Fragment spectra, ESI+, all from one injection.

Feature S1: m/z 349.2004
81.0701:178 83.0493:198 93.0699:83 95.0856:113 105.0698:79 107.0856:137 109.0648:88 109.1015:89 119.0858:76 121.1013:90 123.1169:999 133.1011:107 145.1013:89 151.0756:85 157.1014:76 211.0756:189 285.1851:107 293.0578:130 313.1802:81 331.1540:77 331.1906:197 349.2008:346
The ion is C20H29O5+. Eluted at 8.0 min.
Peak formulas, by exact mass: 349.2008 C20H29O5+ precursor | 331.1906 C20H27O4+ loss of H2O | 313.1802 C20H25O3+ loss of 2 H2O | 285.1851 C19H25O2+ loss of CH2O2 + H2O | 157.1014 C12H13+ | 151.0756 C9H11O2+ | 145.1013 C11H13+ | 133.1011 C10H13+ | 123.1169 C9H15+ | 121.1013 C9H13+ | 119.0858 C9H11+ | 109.1015 C8H13+ | 109.0648 C7H9O+ | 107.0856 C8H11+ | 105.0698 C8H9+ | 95.0856 C7H11+ | 93.0699 C7H9+ | 83.0493 C5H7O+ | 81.0701 C6H9+

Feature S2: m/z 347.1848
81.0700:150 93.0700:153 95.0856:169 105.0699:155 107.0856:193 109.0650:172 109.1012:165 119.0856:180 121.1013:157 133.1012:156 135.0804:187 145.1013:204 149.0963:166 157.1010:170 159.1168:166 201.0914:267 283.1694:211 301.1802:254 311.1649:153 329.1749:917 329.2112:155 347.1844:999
The ion is C20H27O5+. Eluted at 8.0 min.
Peak formulas, by exact mass: 347.1844 C20H27O5+ precursor | 329.1749 C20H25O4+ loss of H2O | 311.1649 C20H23O3+ loss of 2 H2O | 301.1802 C19H25O3+ loss of CH2O2 | 283.1694 C19H23O2+ loss of CH2O2 + H2O | 201.0914 C13H13O2+ | 159.1168 C12H15+ | 157.1010 C12H13+ | 149.0963 C10H13O+ | 145.1013 C11H13+ | 135.0804 C9H11O+ | 133.1012 C10H13+ | 121.1013 C9H13+ | 119.0856 C9H11+ | 109.1012 C8H13+ | 109.0650 C7H9O+ | 107.0856 C8H11+ | 105.0699 C8H9+ | 95.0856 C7H11+ | 93.0700 C7H9+ | 81.0700 C6H9+

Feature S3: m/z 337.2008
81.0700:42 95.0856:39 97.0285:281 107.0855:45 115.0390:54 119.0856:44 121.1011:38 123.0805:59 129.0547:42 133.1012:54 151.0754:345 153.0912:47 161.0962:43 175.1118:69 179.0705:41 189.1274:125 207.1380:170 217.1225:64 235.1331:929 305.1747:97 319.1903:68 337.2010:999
The ion is C19H29O5+. Eluted at 8.0 min.
Peak formulas, by exact mass: 337.2010 C19H29O5+ precursor | 319.1903 C19H27O4+ loss of H2O | 305.1747 C18H25O4+ loss of CH4O | 235.1331 C14H19O3+ | 217.1225 C14H17O2+ | 207.1380 C13H19O2+ | 189.1274 C13H17O+ | 179.0705 C10H11O3+ | 175.1118 C12H15O+ | 161.0962 C11H13O+ | 153.0912 C9H13O2+ | 151.0754 C9H11O2+ | 133.1012 C10H13+ | 129.0547 C6H9O3+ | 123.0805 C8H11O+ | 121.1011 C9H13+ | 119.0856 C9H11+ | 115.0390 C5H7O3+ | 107.0855 C8H11+ | 97.0285 C5H5O2+ | 95.0856 C7H11+ | 81.0700 C6H9+

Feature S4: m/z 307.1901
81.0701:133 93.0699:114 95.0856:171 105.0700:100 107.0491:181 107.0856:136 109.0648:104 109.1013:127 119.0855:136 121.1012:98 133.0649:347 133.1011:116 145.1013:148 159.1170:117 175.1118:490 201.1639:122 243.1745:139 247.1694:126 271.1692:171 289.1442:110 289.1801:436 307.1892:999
The ion is C18H27O4+. Eluted at 8.0 min.
Peak formulas, by exact mass: 307.1892 C18H27O4+ precursor | 289.1801 C18H25O3+ loss of H2O | 271.1692 C18H23O2+ loss of 2 H2O | 247.1694 C16H23O2+ loss of C2H4O2 | 243.1745 C17H23O+ loss of CH2O2 + H2O | 201.1639 C15H21+ | 175.1118 C12H15O+ | 159.1170 C12H15+ | 145.1013 C11H13+ | 133.1011 C10H13+ | 133.0649 C9H9O+ | 121.1012 C9H13+ | 119.0855 C9H11+ | 109.1013 C8H13+ | 109.0648 C7H9O+ | 107.0856 C8H11+ | 107.0491 C7H7O+ | 105.0700 C8H9+ | 95.0856 C7H11+ | 93.0699 C7H9+ | 81.0701 C6H9+

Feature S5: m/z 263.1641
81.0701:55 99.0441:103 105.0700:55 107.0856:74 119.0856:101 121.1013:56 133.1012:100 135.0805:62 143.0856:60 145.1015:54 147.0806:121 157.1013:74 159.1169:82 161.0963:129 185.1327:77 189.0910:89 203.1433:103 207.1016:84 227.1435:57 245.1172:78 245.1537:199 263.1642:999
The ion is C16H23O3+. Eluted at 8.0 min.
Peak formulas, by exact mass: 263.1642 C16H23O3+ precursor | 245.1537 C16H21O2+ loss of H2O | 227.1435 C16H19O+ loss of 2 H2O | 207.1016 C12H15O3+ loss of C4H8 | 203.1433 C14H19O+ loss of C2H4O2 | 189.0910 C12H13O2+ loss of C4H10O | 185.1327 C14H17+ loss of C2H6O3 | 161.0963 C11H13O+ | 159.1169 C12H15+ | 157.1013 C12H13+ | 147.0806 C10H11O+ | 145.1015 C11H13+ | 143.0856 C11H11+ | 135.0805 C9H11O+ | 133.1012 C10H13+ | 121.1013 C9H13+ | 119.0856 C9H11+ | 107.0856 C8H11+ | 105.0700 C8H9+ | 99.0441 C5H7O2+ | 81.0701 C6H9+

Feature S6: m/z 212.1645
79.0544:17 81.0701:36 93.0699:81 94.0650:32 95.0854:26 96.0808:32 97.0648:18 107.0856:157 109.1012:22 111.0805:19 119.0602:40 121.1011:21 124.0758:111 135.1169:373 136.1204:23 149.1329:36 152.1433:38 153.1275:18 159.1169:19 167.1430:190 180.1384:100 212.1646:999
The ion is C12H22NO2+. Eluted at 8.1 min.
Peak formulas, by exact mass: 212.1646 C12H22NO2+ precursor | 180.1384 C11H18NO+ loss of CH4O | 167.1430 C11H19O+ loss of CH3NO | 159.1169 C12H15+ loss of 2 H2O + NH3 | 153.1275 C10H17O+ loss of C2H5NO | 152.1433 C10H18N+ loss of C2H4O2 | 149.1329 C11H17+ loss of CH5NO2 | 135.1169 C10H15+ loss of C2H7NO2 | 124.0758 C7H10NO+ loss of C5H12O | 121.1011 C9H13+ loss of C3H9NO2 | 111.0805 C7H11O+ | 109.1012 C8H13+ | 107.0856 C8H11+ | 97.0648 C6H9O+ | 96.0808 C6H10N+ | 95.0854 C7H11+ | 94.0650 C6H8N+ | 93.0699 C7H9+ | 81.0701 C6H9+ | 79.0544 C6H7+

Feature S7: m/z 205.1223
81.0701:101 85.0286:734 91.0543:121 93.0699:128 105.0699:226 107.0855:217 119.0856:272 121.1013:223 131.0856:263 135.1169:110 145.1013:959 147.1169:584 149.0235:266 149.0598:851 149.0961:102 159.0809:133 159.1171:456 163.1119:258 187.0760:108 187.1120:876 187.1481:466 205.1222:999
The ion is C13H17O2+. Eluted at 8.1 min.
Peak formulas, by exact mass: 205.1222 C13H17O2+ precursor | 187.1120 C13H15O+ loss of H2O | 163.1119 C11H15O+ loss of C2H2O | 159.1171 C12H15+ loss of CH2O2 | 159.0809 C11H11O+ loss of C2H6O | 149.0961 C10H13O+ loss of C3H4O | 149.0598 C9H9O2+ loss of C4H8 | 147.1169 C11H15+ loss of C2H2O2 | 145.1013 C11H13+ loss of C2H4O2 | 135.1169 C10H15+ loss of C3H2O2 | 131.0856 C10H11+ loss of C3H6O2 | 121.1013 C9H13+ loss of C4H4O2 | 119.0856 C9H11+ loss of C4H6O2 | 107.0855 C8H11+ loss of C5H6O2 | 105.0699 C8H9+ | 93.0699 C7H9+ | 91.0543 C7H7+ | 85.0286 C4H5O2+ | 81.0701 C6H9+

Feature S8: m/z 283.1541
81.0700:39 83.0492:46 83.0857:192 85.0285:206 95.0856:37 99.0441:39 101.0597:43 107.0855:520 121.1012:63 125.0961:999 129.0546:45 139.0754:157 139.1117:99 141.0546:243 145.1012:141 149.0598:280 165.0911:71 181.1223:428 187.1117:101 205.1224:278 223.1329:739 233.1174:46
The ion is C15H23O5+. Eluted at 8.1 min.
Peak formulas, by exact mass: 233.1174 C14H17O3+ loss of CH6O2 | 223.1329 C13H19O3+ loss of C2H4O2 | 205.1224 C13H17O2+ loss of C2H6O3 | 187.1117 C13H15O+ loss of C2H8O4 | 181.1223 C11H17O2+ | 165.0911 C10H13O2+ | 149.0598 C9H9O2+ | 145.1012 C11H13+ | 141.0546 C7H9O3+ | 139.1117 C9H15O+ | 139.0754 C8H11O2+ | 129.0546 C6H9O3+ | 125.0961 C8H13O+ | 121.1012 C9H13+ | 107.0855 C8H11+ | 101.0597 C5H9O2+ | 85.0285 C4H5O2+ | 83.0857 C6H11+ | 83.0492 C5H7O+

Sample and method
Source given for the study: environmental samples
MS platform: Q Exactive
Study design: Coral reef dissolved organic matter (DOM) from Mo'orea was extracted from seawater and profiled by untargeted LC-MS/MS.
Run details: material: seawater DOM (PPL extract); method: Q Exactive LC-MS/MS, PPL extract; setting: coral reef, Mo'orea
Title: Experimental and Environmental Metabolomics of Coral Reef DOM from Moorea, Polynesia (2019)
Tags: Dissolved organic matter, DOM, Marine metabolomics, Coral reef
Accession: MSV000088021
